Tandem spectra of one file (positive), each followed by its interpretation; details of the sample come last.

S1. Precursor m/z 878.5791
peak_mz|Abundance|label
601.5217|1.00|
820.5544|0.04|
861.5527|0.15|C45H82O13P+ (loss of NH3)
878.5665|0.24|C45H85NO13P+ precursor
Annotation: Composition C45H85NO13P+; not identified further. Class: Glycerophospholipids. Estimated probability 0.95. It comes off at 5.5 min.

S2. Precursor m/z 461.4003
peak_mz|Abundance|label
131.0810|0.04|
137.0945|0.06|
149.0981|0.04|
163.0744|0.03|C10H11O2+
165.0899|0.13|C10H13O2+
177.0905|0.16|C11H13O2+
191.1058|0.05|C12H15O2+
191.1420|0.06|C13H19O+
289.2158|0.04|C19H29O2+
403.3584|0.04|C27H47O2+ (loss of C3H6O)
419.3502|0.09|C27H47O3+ (loss of C3H6)
429.3743|0.31|C29H49O2+ (loss of CH4O)
443.3909|0.06|C30H51O2+ (loss of H2O)
461.4019|1.00|C30H53O3+ precursor
Annotation: Composition C30H53O3+; not identified further. Estimated probability 0.98. It comes off at 5.5 min.

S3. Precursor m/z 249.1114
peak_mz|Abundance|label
79.0547|0.04|C6H7+
105.0694|0.10|C8H9+
133.0645|1.00|C9H9O+
231.1004|0.06|C14H15O3+ (loss of H2O)
249.1116|0.20|C14H17O4+ precursor
Annotation: Composition C14H17O4+; not identified further. Estimated probability 1.00. It comes off at 1.3 min.

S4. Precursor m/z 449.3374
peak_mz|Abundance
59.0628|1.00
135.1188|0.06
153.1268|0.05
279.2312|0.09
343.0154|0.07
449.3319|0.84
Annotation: Unassigned. It comes off at 3.6 min.

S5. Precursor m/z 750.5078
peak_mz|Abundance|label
146.9812|0.02|C2H5NaO4P+
184.0733|0.01|
545.4576|0.04|C35H61O4+
567.4393|0.12|
691.4344|0.12|C37H65NaO8P+ (loss of C3H9N)
697.5407|0.01|
750.5082|1.00|C40H74NNaO8P+ precursor
Annotation: C40H74NNaO8P+; most likely C40H74NO8P as [M+Na]+. No structure assigned. Estimated probability 0.98. It comes off at 5.3 min.

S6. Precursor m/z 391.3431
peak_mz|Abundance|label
89.0592|0.21|
113.1302|0.05|
133.0845|0.19|
149.0225|0.78|
151.0952|0.06|C6H15O4+
167.0347|0.08|
177.1094|0.08|
195.1217|1.00|C8H19O5+
251.0450|0.06|
327.2208|0.04|
Annotation: C22H47O5+; most likely C22H46O5 as [M+H]+. No structure assigned. Class: Organooxygen compounds. Estimated probability 0.91. It comes off at 2.6 min.
Ranked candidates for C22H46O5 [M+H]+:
- 2-[2-[2-(2-tetradecoxyethoxy)ethoxy]ethoxy]ethanol, CCCCCCCCCCCCCCOCCOCCOCCOCCO (38%)
- CCCCCCCCCCCCC(C)OCCOCCOCCOCCO (in silico) (3%)
- not listed (59%)

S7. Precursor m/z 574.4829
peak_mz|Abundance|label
149.0213|0.05|
205.0859|0.05|C12H13O3+
277.2159|0.26|C18H29O2+
279.1578|0.09|C16H23O4+
279.2305|0.21|C18H31O2+
296.2296|0.04|
301.2119|0.12|
302.2191|0.10|
411.3120|0.09|
473.3632|0.09|C30H49O4+
515.3144|0.07|
521.4380|0.11|C36H57O2+ (loss of 2 H2O + NH3)
539.4479|0.18|C36H59O3+ (loss of H2O + NH3)
557.4574|1.00|C36H61O4+ (loss of NH3)
Annotation: Composition C36H64NO4+; not identified further. Estimated probability 0.99. It comes off at 3.7 min.

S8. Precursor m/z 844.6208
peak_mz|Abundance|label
184.0731|0.23|C5H15NO4P+
185.0765|0.01|
760.5831|0.01|
761.5900|0.02|
785.5300|0.02|
786.6043|0.11|
832.5814|0.01|
835.6086|0.02|
844.6235|1.00|C50H87NO7P+ precursor
Annotation: Level 3: PC O-42:8 | C50H86NO7P | [M+H]+. It comes off at 6.9 min.

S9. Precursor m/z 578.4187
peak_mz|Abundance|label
104.1071|0.04|C5H14NO+
184.0717|0.16|C9H12O4+•
392.3607|0.07|
395.3520|0.02|C25H47O3+
406.3761|0.03|
524.4510|0.07|
533.2825|0.03|
542.4689|0.09|
543.4951|0.02|
560.3912|0.02|
560.4098|0.04|C30H59NO6P+ (loss of H2O)
560.4725|0.12|
561.4866|0.02|
578.4209|1.00|C30H61NO7P+ precursor
Annotation: Fragments are those of a lysophosphatidylcholine. Mass fits LPC 22:1, C30H60NO7P, as [M+H]+. It comes off at 3.5 min.

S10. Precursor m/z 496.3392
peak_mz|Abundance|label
86.0969|0.02|C5H12N+
104.1070|0.03|C5H14NO+
124.9991|0.02|C2H6O4P+
184.0731|0.25|C5H15NO4P+
283.1755|0.07|
355.3210|0.02|C22H43O3+
425.3753|0.02|
443.3866|0.07|
443.4180|0.01|
461.3999|0.08|
478.3310|0.10|C24H49NO6P+ (loss of H2O)
479.3724|0.02|
479.4099|0.06|
496.3405|1.00|C24H51NO7P+ precursor
Annotation: Composition C24H51NO7P+; not identified further. Class: Glycerophospholipids. Estimated probability 1.00. It comes off at 3.1 min.

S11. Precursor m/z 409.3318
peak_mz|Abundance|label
151.0756|0.05|C9H11O2+
163.0752|0.05|C10H11O2+
165.0902|0.10|C10H13O2+
177.0905|0.11|C11H13O2+
179.1053|0.04|C11H15O2+
191.1062|0.05|C12H15O2+
195.1191|0.05|
205.1232|0.05|C13H17O2+
265.1787|0.06|C16H25O3+
279.1958|0.07|C17H27O3+
307.2275|0.05|C19H31O3+
373.3103|0.05|C25H41O2+ (loss of 2 H2O)
391.3272|0.06|
409.3283|1.00|C25H45O4+ precursor
Annotation: Tentative composition C25H45O4+. Estimated probability 0.57. It comes off at 2.0 min.

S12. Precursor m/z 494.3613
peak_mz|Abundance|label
102.1293|0.01|
322.3459|0.25|C22H44N+
340.3570|0.13|C22H46NO+
420.3225|0.03|C22H47NO4P+ (loss of C3H6O2)
421.2370|0.02|
434.1607|0.01|
476.3505|0.10|C25H51NO5P+ (loss of H2O)
494.3607|1.00|C25H53NO6P+ precursor
Annotation: [M+H]+ of LPE O-20:1, C25H52NO6P; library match, given at the level the spectrum supports. The chain is known only by its carbons and double bonds. It comes off at 3.9 min.

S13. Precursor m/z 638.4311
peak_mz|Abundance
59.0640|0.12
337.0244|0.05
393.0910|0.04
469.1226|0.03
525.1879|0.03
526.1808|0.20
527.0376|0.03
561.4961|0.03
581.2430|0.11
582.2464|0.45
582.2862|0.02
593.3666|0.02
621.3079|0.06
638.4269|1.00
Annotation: No annotation. It comes off at 3.3 min.

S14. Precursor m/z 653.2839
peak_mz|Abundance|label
329.0949|0.03|
352.9969|0.01|
409.0614|0.03|
485.0972|0.02|C24H16F3N2O6+
541.1568|0.14|C28H24F3N2O6+
597.2195|0.29|C32H32F3N2O6+ (loss of C4H8)
636.3340|0.05|
653.2835|1.00|C36H40F3N2O6+ precursor
Annotation: C36H40F3N2O6+ fits the precursor and fragments; [M+H]+ of C36H39F3N2O6. Structure not assigned. It comes off at 3.7 min.

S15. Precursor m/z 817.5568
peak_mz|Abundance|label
179.1068|0.11|C11H15O2+
184.0733|0.04|
219.1742|0.56|C15H23O+
235.1694|0.03|C15H23O2+
688.3973|0.05|C40H54N3O7+
730.5392|0.03|
744.4576|0.14|C44H62N3O7+ (loss of C4H11N)
817.5503|1.00|C48H73N4O7+ precursor
Annotation: Composition C48H73N4O7+; not identified further. Class: Benzene and substituted derivatives. Estimated probability 0.94. It comes off at 5.8 min.
Ranked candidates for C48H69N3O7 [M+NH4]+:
- CC(C)(C)c1cc(Cn2c(=O)n(Cc3cc(C(C)(C)C)c(O)c(C(C)(C)C)c3)c(=O)n(Cc3cc(C(C)(C)C)c(O)c(C(C)(C)CO)c3)c2=O)cc(C(C)(C)C)c1O (in silico) (8%)
- CC(C)(C)c1cc(Cn2c(=O)n(Cc3cc(C(C)(C)C)c(O)c(C(C)(C)C)c3)c(=O)n(Cc3cc(C(C)(C)C)c(O)c(C(C)(C)C)c3O)c2=O)cc(C(C)(C)C)c1O (in silico) (6%)
- not listed (86%)

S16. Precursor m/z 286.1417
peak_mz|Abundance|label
115.0538|0.22|C9H7+
135.0436|0.17|C8H7O2+
143.0480|0.15|C10H7O+
171.0432|0.12|C11H7O2+
173.0586|0.04|C11H9O2+
201.0542|0.87|C12H9O3+ (loss of C5H11N)
286.1443|1.00|C17H20NO3+ precursor
Annotation: Composition C17H20NO3+; not identified further. Estimated probability 1.00. It comes off at 0.6 min.

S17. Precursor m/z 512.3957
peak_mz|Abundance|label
133.0651|0.10|C9H9O+
177.0904|0.80|C11H13O2+
327.1816|0.21|C17H27O6+
361.3434|0.12|C25H45O+
363.3273|0.11|C24H43O2+
379.3552|0.34|C25H47O2+
407.3483|0.09|
421.3690|0.77|C27H49O3+ (loss of C2H5NO3)
431.3529|0.12|C28H47O3+ (loss of CH7NO3)
449.3611|0.26|C28H49O4+ (loss of CH5NO2)
467.3714|0.36|C28H51O5+ (loss of CH3NO)
477.3574|0.27|C29H49O5+ (loss of H2O + NH3)
495.3679|0.46|C29H51O6+ (loss of NH3)
512.3964|1.00|C29H54NO6+ precursor
Annotation: Composition C29H54NO6+; not identified further. Estimated probability 0.94. It comes off at 3.8 min.

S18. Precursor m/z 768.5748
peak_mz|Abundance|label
184.0726|0.11|
579.5357|1.00|C37H71O4+
751.5507|0.06|C40H80O10P+ (loss of NH3)
Annotation: [M+NH4]+ of PG 34:0, C40H79O10P (rule-based lipid annotation). Sum composition; the individual chains are not resolved. It comes off at 6.4 min.

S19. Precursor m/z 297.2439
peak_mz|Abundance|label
95.0869|0.11|
109.1014|0.08|C8H13+
121.1003|0.09|C9H13+
133.0628|0.18|
135.1168|0.10|C10H15+
149.0237|0.18|
150.0275|0.13|
183.1407|0.10|
233.2249|0.13|C17H29+ (loss of CH2O2 + H2O)
261.2253|0.10|
279.1899|0.08|
279.2316|0.98|C18H31O2+ (loss of H2O)
280.1660|0.11|
297.2429|1.00|C18H33O3+ precursor
Annotation: Composition C18H33O3+; not identified further. Estimated probability 1.00. It comes off at 0.9 min.

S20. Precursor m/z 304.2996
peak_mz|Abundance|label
57.0718|0.01|
58.0659|0.02|C3H8N+
58.0754|0.01|
91.0543|0.11|C7H7+
212.2364|0.14|C14H30N+ (loss of C7H8)
219.1756|0.01|
256.2572|0.01|
262.9875|0.02|
269.1776|0.01|
287.2090|0.01|
304.2992|1.00|C21H38N+ precursor
Annotation: [M]+ of C21H38N: Benzododecinium, CCCCCCCCCCCC[N+](C)(C)Cc1ccccc1, or an isomer much like it. Estimated probability 0.93. It comes off at 1.1 min.
Ranked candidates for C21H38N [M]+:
- Benzododecinium, CCCCCCCCCCCC[N+](C)(C)Cc1ccccc1 (93%)
- not listed (7%)

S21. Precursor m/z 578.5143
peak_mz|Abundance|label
263.2362|0.05|C18H31O+
481.0814|0.10|
522.1055|0.16|
525.4683|0.07|C36H61O2+ (loss of 2 H2O + NH3)
543.4771|0.28|C36H63O3+ (loss of H2O + NH3)
561.4886|1.00|C36H65O4+ (loss of NH3)
578.5128|0.37|C36H68NO4+ precursor
Annotation: C36H68NO4+; most likely C36H64O4 as [M+NH4]+. No structure assigned. Estimated probability 0.84. It comes off at 4.6 min.
Ranked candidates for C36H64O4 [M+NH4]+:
- CCCCCCC1C=CC(CCCCCCCC(=O)O)C(C=CCCCCCCCC(=O)O)C1CCCCCC (30%)
- CCCCCC=CCC1C(CCCCCC)C=CC(CCCCCCCC(=O)O)C1CCCCCCCC(=O)O (13%)
- CCCCCC1C=CC(CCCCCCCCC(=O)O)C(C=CCCCCCCCCC(=O)O)C1CCCCC (9%)
- not listed (48%)

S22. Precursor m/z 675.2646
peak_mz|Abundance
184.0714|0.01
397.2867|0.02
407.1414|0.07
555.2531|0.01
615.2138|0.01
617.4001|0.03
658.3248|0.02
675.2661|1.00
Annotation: No confident match or formula. It comes off at 3.8 min.

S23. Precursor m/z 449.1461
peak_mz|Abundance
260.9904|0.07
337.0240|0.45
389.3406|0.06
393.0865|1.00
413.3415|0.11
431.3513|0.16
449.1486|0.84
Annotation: Unknown. It comes off at 0.9 min.

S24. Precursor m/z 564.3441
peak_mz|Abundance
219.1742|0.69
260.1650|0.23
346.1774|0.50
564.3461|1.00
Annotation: No annotation. It comes off at 5.3 min.

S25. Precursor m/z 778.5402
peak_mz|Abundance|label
184.0735|0.33|C5H15NO4P+
281.0515|0.01|
355.0708|0.02|C19H16O5P+
356.0711|0.02|
357.0692|0.02|
371.1023|0.02|C20H20O5P+
372.1034|0.02|
373.1003|0.02|
431.0876|0.01|
447.1195|0.02|
505.1089|0.01|
743.1970|0.02|
778.5420|1.00|C44H77NO8P+ precursor
Annotation: phosphatidylcholine; PC 36:6; C44H76NO8P; [M+H]+. It comes off at 5.5 min.

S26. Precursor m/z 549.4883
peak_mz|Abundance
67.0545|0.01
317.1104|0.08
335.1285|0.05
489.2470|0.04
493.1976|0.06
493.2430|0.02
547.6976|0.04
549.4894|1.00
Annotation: Unassigned. It comes off at 5.1 min.

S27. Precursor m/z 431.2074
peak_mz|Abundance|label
119.0855|0.22|C9H11+
129.0541|0.06|C6H9O3+
133.0641|1.00|C9H9O+
135.0815|0.10|
279.1215|0.16|C15H19O5+
281.1394|0.11|C15H21O5+
297.1333|0.59|C15H21O6+
371.1487|0.04|C21H23O6+ (loss of C3H8O)
415.2141|0.42|
431.2096|0.23|C24H31O7+ precursor
Annotation: C24H31O7+; most likely C24H30O7 as [M+H]+. No structure assigned. Estimated probability 0.97. It comes off at 0.6 min.

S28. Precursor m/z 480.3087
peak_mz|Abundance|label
104.1066|0.05|C5H14NO+
124.9988|0.05|C2H6O4P+
184.0732|0.05|C5H15NO4P+
240.0995|0.05|C8H19NO5P+
265.2525|0.05|C18H33O+
308.2954|0.08|C20H38NO+
339.2898|1.00|C21H39O3+
419.2581|0.06|C21H40O6P+ (loss of C2H7NO)
462.2982|0.28|C23H45NO6P+ (loss of H2O)
480.3131|0.85|C23H47NO7P+ precursor
Annotation: Formula only (level 4): ion C23H47NO7P+; adduct uncertain. It comes off at 1.8 min.

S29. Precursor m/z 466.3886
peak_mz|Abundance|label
213.0511|0.05|
259.0127|0.10|
279.2312|0.17|C18H31O2+
291.2320|0.06|C19H31O2+
305.2464|0.09|C20H33O2+
387.3282|0.07|
389.3421|0.18|C26H45O2+ (loss of C2H7NO2)
395.3319|0.06|C28H43O+ (loss of H9NO3)
403.3576|1.00|C27H47O2+ (loss of CH5NO2)
413.3416|0.75|C28H45O2+ (loss of 2 H2O + NH3)
431.3528|0.84|C28H47O3+ (loss of H2O + NH3)
448.3760|0.06|C28H50NO3+ (loss of H2O)
449.3629|0.77|C28H49O4+ (loss of NH3)
466.3918|0.29|C28H52NO4+ precursor
Annotation: Composition C28H52NO4+; not identified further. Estimated probability 1.00. It comes off at 2.0 min.

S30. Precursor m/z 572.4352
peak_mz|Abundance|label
89.0602|0.02|C4H9O2+
133.0850|0.07|C6H13O3+
177.1118|0.04|C8H17O4+
184.0738|0.01|
195.1270|0.01|
229.2122|0.02|
273.2436|0.02|C16H33O3+
409.1764|0.02|
415.2545|0.18|C18H39O10+
431.2156|0.08|
490.2922|0.06|
537.4171|0.02|
555.4097|0.22|C28H59O10+ (loss of NH3)
572.4363|1.00|C28H62NO10+ precursor
Annotation: C28H62NO10+; most likely C28H58O10 as [M+NH4]+. No structure assigned. Estimated probability 0.93. It comes off at 1.0 min.
Ranked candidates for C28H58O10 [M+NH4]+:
- CCCCCCCCCCOCCOCCOCCOCCOCCOCCOCCOCCOCCO (52%)
- CC(C)CCCCCCCOCCOCCOCCOCCOCCOCCOCCOCCOCCO (6%)
- not listed (42%)

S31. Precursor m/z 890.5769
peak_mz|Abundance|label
327.2889|0.07|C20H39O3+
613.5212|1.00|
808.5202|0.05|
873.5546|0.20|
890.5768|0.31|C46H85NO13P+ precursor
Annotation: Composition C46H85NO13P+; not identified further. Estimated probability 0.99. It comes off at 5.6 min.

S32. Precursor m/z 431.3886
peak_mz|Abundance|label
137.0967|0.06|C9H13O+
165.0906|0.70|C10H13O2+
431.3871|1.00|C29H51O2+ precursor
Annotation: Composition C29H51O2+; not identified further. Estimated probability 1.00. It comes off at 3.2 min.

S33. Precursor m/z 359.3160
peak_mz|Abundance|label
57.0706|0.06|C4H9+
71.0871|0.05|
85.1013|0.05|C6H13+
109.0993|0.05|
267.2686|0.24|C18H35O+ (loss of C3H8O3)
341.3053|1.00|C21H41O3+ (loss of H2O)
342.1002|0.06|
359.3152|0.28|C21H43O4+ precursor
Annotation: Composition C21H43O4+; not identified further. Class: Glycerolipids. Estimated probability 1.00. It comes off at 3.7 min.

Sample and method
Preparation in this study: Serum lipid extraction.
Run type: pooled QC
Method: LC-QTOF positive mode
Project: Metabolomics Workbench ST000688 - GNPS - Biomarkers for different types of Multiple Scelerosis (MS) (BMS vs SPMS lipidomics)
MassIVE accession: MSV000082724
